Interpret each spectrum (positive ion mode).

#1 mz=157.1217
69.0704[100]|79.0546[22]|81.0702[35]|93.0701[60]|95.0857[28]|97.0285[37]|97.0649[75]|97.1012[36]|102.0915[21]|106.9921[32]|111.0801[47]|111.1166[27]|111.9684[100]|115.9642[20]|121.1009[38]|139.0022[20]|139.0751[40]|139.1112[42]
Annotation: Ion C9H17O2+, likely [M+H]+ of C9H16O2; structure open. Retention time: 3.1 min.
Structure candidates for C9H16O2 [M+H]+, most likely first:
11% Delta-nonalactone, CCCCC1CCCC(=O)O1
7% Hept-trans-2-en-1-yl acetate, CCCCC=CCOC(C)=O
7% Allyl hexanoate, C=CCOC(=O)CCCCC
4% hex-2-en-1-yl propanoate, CCCC=CCOC(=O)CC
71% not listed

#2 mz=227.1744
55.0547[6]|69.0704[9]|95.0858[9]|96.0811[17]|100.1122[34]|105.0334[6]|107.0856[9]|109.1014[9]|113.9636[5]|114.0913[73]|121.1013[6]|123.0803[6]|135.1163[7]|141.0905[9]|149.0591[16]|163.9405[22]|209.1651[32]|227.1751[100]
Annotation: The ion is C12H23N2O2+. Retention time: 6.9 min.

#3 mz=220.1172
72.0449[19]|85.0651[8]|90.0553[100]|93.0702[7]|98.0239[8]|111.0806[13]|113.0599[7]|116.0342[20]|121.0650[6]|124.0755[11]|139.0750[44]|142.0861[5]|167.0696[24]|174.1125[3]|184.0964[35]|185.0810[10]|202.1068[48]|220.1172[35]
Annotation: The ion is C9H18NO5+. Retention time: 2.5 min.

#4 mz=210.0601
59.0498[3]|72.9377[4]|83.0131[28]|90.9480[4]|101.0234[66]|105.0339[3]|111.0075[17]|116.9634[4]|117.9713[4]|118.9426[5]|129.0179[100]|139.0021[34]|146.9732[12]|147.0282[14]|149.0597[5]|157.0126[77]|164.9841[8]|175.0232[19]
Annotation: Ion C6H12NO7+, likely [M+NH4]+ of C6H8O7; structure open. Retention time: 2.0 min.
Structure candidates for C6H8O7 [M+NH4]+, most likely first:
8% 4,5-dehydro-glucuronic acid, O=C(O)C1=C(O)C(O)C(O)C(O)O1
7% Citric acid, O=C(O)CC(O)(CC(=O)O)C(=O)O
6% 5-dehydro-4-deoxy-glucaric acid, O=C(O)C(=O)CC(O)C(O)C(=O)O
6% Isocitric acid, O=C(O)CC(C(=O)O)C(O)C(=O)O
3% Glucaro-1,4-lactone, O=C1OC(C(O)C(=O)O)C(O)C1O
70% not listed

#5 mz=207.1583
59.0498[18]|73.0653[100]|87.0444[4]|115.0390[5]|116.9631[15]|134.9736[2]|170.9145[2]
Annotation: Ion C10H23O4+, likely [M+H]+ of C10H22O4; structure open. Class: Organooxygen compounds. Retention time: 2.0 min.
Structure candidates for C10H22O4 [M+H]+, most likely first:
42% COCC(C)OCC(C)OCC(C)O
8% 2-[2-(2-methoxypropoxy)propoxy]propan-1-ol, COC(C)COC(C)COC(C)CO
4% 1-[2-(2-methoxypropoxy)propoxy]propan-2-ol, COC(C)COC(C)COCC(C)O
3% 1-[2-(1-methoxypropan-2-yloxy)propoxy]propan-2-ol, COCC(C)OC(C)COCC(C)O
3% 1-[1-(2-methoxypropoxy)propan-2-yloxy]propan-2-ol, COC(C)COCC(C)OCC(C)O
40% not listed

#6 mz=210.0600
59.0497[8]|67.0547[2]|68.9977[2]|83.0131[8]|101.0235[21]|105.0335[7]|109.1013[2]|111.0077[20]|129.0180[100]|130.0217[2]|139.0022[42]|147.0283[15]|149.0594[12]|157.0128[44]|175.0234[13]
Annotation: Ion C6H12NO7+, likely [M+NH4]+ of C6H8O7; structure open. Retention time: 2.5 min.
Structure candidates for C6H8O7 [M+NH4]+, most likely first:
8% 4,5-dehydro-glucuronic acid, O=C(O)C1=C(O)C(O)C(O)C(O)O1
7% Citric acid, O=C(O)CC(O)(CC(=O)O)C(=O)O
6% 5-dehydro-4-deoxy-glucaric acid, O=C(O)C(=O)CC(O)C(O)C(=O)O
6% Isocitric acid, O=C(O)CC(C(=O)O)C(O)C(=O)O
3% Glucaro-1,4-lactone, O=C1OC(C(O)C(=O)O)C(O)C1O
70% not listed

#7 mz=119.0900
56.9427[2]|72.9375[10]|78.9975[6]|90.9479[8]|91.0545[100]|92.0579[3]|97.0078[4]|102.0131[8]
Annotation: Not annotated. Retention time: 4.4 min.

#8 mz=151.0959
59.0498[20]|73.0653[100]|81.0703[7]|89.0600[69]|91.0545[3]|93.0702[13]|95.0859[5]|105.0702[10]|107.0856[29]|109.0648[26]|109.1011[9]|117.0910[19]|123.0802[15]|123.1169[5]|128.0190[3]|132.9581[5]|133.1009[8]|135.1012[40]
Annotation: Ion C6H15O4+, likely [M+H]+ of C6H14O4; structure open. Class: Organooxygen compounds. Retention time: 6.8 min.
Structure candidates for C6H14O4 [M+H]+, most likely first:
26% Triethylene glycol, OCCOCCOCCO
13% 1-ethoxy-2-(2-hydroperoxyethoxy)ethane, CCOCCOCCOO
61% not listed

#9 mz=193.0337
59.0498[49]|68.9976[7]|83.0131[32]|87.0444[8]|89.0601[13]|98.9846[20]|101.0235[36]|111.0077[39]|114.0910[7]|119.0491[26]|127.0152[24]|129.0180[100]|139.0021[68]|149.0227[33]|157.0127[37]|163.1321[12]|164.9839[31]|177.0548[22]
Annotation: Ion C6H9O7+, likely [M+H]+ of C6H8O7; structure open. Class: Carboxylic acids and derivatives. Retention time: 2.5 min.
Structure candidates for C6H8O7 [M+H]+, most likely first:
42% Citric acid, O=C(O)CC(O)(CC(=O)O)C(=O)O
17% 2,3,4,5-tetrahydroxy-6-oxohex-2-enoic acid, O=CC(O)C(O)C(O)=C(O)C(=O)O
5% 2-[(3R)-3,5,5-trihydroxy-2-oxooxolan-3-yl]acetic acid, O=C(O)CC1(O)CC(O)(O)OC1=O
5% 3,5,6-trihydroxy-4-oxooxane-2-carboxylic acid, O=C1C(O)C(O)OC(C(=O)O)C1O
31% not listed

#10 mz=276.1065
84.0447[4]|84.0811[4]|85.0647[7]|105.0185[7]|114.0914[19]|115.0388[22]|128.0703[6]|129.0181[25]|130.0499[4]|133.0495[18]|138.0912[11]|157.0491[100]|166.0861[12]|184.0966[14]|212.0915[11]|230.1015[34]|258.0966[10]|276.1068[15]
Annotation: The ion is C11H18NO7+. Class: Carboxylic acids and derivatives. Retention time: 2.3 min.

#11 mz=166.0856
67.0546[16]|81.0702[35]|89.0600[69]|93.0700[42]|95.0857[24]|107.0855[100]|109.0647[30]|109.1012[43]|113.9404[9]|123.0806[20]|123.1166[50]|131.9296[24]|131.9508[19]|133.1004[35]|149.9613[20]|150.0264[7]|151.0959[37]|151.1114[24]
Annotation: The ion is C9H12NO2+. Retention time: 3.1 min.

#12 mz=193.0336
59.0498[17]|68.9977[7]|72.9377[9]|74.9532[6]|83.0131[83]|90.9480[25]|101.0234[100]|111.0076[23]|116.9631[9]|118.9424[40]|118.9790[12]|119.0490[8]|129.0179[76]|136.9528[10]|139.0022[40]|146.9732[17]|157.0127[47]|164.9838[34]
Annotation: Ion C6H9O7+, likely [M+H]+ of C6H8O7; structure open. Retention time: 2.0 min.
Structure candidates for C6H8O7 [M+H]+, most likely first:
42% Citric acid, O=C(O)CC(O)(CC(=O)O)C(=O)O
17% 2,3,4,5-tetrahydroxy-6-oxohex-2-enoic acid, O=CC(O)C(O)C(O)=C(O)C(=O)O
5% 2-[(3R)-3,5,5-trihydroxy-2-oxooxolan-3-yl]acetic acid, O=C(O)CC1(O)CC(O)(O)OC1=O
5% 3,5,6-trihydroxy-4-oxooxane-2-carboxylic acid, O=C1C(O)C(O)OC(C(=O)O)C1O
31% not listed

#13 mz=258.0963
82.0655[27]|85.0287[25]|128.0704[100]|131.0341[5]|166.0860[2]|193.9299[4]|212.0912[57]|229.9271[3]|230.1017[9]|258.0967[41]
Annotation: Ion C11H16NO6+, likely [M+H]+ of C11H15NO6; structure open. Class: Carboxylic acids and derivatives. Retention time: 2.3 min.
Structure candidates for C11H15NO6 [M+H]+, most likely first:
44% 2-(2,7-dioxoazepan-1-yl)pentanedioic acid, O=C(O)CCC(C(=O)O)N1C(=O)CCCCC1=O
8% 2-(4-methyl-2,6-dioxopiperidin-1-yl)pentanedioic acid, CC1CC(=O)N(C(CCC(=O)O)C(=O)O)C(=O)C1
48% not listed

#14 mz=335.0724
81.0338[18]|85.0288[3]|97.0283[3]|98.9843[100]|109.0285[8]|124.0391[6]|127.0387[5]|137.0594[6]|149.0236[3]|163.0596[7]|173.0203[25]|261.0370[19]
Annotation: Ion C9H20O11P+, likely [M+H]+ of C9H19O11P; structure open. Class: Glycerophospholipids. Retention time: 2.2 min.
Structure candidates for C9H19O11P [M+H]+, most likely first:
39% Glycerylphosphoinositol, O=P(O)(OCC(O)CO)OC1C(O)C(O)C(O)C(O)C1O
4% O=P(O)(OCC(O)CO)OC1OC(CO)C(O)C(O)C1O
3% O=P(O)(OC(CO)CO)OC1C(O)C(O)C(O)C(O)C1O (in silico)
54% not listed

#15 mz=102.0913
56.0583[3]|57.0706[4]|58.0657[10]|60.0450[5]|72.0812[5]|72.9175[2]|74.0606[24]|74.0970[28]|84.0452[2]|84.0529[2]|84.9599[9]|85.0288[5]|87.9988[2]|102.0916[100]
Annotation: The ion is C5H12NO+. Class: Carboxylic acids and derivatives. Retention time: 2.7 min.

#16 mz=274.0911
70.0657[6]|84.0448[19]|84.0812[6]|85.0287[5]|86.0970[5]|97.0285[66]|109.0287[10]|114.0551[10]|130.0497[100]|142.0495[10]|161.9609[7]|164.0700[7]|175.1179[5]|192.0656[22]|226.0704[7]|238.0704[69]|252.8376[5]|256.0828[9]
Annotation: The ion is C11H16NO7+. Class: Carboxylic acids and derivatives. Retention time: 1.9 min.
Structure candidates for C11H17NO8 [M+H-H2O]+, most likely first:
12% N-Fructosyl pyroglutamate, O=C(O)C1CCC(=O)N1CC1(O)OC(CO)C(O)C1O
7% O=C(O)C1CCC(=O)N1CC1(O)OCC(O)C(O)C1O
4% O=C(CN1C(=O)CCC1C(=O)O)C(O)C(O)C(O)CO
77% not listed

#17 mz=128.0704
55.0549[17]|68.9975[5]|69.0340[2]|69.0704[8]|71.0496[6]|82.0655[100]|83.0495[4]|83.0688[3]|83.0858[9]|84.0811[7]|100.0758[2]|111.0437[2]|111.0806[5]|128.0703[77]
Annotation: The ion is C6H10NO2+. Retention time: 1.9 min.

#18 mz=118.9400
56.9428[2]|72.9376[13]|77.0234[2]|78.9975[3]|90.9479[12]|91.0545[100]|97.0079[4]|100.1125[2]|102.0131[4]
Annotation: No annotation. Retention time: 4.0 min.

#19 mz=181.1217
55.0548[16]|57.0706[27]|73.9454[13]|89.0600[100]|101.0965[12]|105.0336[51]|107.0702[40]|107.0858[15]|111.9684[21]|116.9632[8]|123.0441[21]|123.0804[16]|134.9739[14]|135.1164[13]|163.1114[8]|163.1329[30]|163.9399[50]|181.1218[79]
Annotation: Ion C11H17O2+, likely [M+H]+ of C11H16O2; structure open. Retention time: 2.4 min.

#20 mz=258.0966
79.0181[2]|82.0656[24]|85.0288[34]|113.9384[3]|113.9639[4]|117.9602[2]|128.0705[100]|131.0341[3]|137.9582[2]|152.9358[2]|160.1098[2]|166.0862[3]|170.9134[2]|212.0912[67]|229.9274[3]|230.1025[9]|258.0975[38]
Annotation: Ion C11H16NO6+, likely [M+H]+ of C11H15NO6; structure open. Class: Carboxylic acids and derivatives. Retention time: 2.7 min.
Structure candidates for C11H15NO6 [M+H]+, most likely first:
44% 2-(2,7-dioxoazepan-1-yl)pentanedioic acid, O=C(O)CCC(C(=O)O)N1C(=O)CCCCC1=O
8% 2-(4-methyl-2,6-dioxopiperidin-1-yl)pentanedioic acid, CC1CC(=O)N(C(CCC(=O)O)C(=O)O)C(=O)C1
48% not listed

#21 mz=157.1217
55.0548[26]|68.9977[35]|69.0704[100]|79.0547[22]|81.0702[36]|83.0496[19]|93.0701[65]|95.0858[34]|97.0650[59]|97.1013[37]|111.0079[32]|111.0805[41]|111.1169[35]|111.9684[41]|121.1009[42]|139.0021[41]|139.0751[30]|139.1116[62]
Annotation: Ion C9H17O2+, likely [M+H]+ of C9H16O2; structure open. Retention time: 2.0 min.
Structure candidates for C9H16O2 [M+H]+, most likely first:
11% Delta-nonalactone, CCCCC1CCCC(=O)O1
7% Hept-trans-2-en-1-yl acetate, CCCCC=CCOC(C)=O
7% Allyl hexanoate, C=CCOC(=O)CCCCC
4% hex-2-en-1-yl propanoate, CCCC=CCOC(=O)CC
71% not listed

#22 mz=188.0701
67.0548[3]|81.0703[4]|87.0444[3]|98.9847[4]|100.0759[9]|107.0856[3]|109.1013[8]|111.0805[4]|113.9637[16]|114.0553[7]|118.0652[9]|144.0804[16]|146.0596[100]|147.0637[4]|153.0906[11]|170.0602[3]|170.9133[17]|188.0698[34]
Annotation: The ion is C11H10NO2+. Retention time: 2.6 min.

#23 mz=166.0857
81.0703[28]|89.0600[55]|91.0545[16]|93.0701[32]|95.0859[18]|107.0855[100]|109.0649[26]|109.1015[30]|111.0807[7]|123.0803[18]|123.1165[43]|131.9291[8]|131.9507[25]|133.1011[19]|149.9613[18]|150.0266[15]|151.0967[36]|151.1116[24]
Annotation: The ion is C9H12NO2+. Retention time: 3.8 min.

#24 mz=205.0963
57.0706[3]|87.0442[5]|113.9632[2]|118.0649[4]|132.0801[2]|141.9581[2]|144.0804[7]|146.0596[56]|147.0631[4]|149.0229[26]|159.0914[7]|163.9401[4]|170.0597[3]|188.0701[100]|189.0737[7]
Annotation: C11H12N2O2, seen as [M+H]+. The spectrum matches Tryptophan, NC(Cc1c[nH]c2ccccc12)C(=O)O (MSI level 2). Ambiguous: O=C(O)CNCc1c[nH]c2ccccc12 fits too. Belongs to Indoles and derivatives. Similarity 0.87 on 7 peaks. Retention time: 2.8 min.

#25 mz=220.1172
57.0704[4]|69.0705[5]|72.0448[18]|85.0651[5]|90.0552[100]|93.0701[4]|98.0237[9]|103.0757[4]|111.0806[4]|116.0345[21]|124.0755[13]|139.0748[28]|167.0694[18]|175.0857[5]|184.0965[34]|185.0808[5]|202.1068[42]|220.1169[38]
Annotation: The ion is C9H18NO5+. Retention time: 2.1 min.

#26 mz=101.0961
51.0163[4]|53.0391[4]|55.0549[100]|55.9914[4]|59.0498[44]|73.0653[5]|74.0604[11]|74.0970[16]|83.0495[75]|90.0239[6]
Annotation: Ion C6H13O+, likely [M+H]+ of C6H12O; structure open. Retention time: 4.6 min.
Structure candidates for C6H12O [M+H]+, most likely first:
27% 3-Hexen-1-ol, CCC=CCCO
7% 1-hexen-3-ol, C=CC(O)CCC
6% Methyl isobutyl ketone, CC(=O)CC(C)C
5% 3-Methyl-1-penten-3-ol, C=CC(C)(O)CC
55% not listed

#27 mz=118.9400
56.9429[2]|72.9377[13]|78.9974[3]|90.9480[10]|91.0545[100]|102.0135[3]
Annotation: No annotation. Retention time: 6.5 min.

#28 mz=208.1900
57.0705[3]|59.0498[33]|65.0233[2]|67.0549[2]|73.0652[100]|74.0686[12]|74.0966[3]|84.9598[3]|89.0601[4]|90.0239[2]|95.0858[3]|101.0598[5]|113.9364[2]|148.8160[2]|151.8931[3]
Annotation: Ion C10H26NO3+, likely [M+NH4]+ of C10H22O3; structure open. Class: Organooxygen compounds. Retention time: 3.9 min.

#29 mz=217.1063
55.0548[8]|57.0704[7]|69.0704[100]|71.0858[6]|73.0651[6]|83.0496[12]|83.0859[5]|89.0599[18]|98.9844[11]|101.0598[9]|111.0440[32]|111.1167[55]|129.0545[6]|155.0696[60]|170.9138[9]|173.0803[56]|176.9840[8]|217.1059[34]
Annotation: Ion C10H17O5+, likely [M+H]+ of C10H16O5; structure open. Retention time: 3.1 min.
Structure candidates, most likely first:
30% Lactone G (AA-DEG), O=C1CCCCC(=O)OCCOCCO1 as [M+H]+
10% bis(2-hydroxyethyl) hexanedioate, O=C(CCCCC(=O)OCCO)OCCO as [M+H-H2O]+
3% 6-[2-(2-hydroxyethoxy)ethoxy]-6-oxohexanoic acid, O=C(O)CCCCC(=O)OCCOCCO as [M+H-H2O]+
57% not listed

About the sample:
Listed for the study as a whole: Bacteria, Fungi
Acquired on: Q Exactive Plus
Run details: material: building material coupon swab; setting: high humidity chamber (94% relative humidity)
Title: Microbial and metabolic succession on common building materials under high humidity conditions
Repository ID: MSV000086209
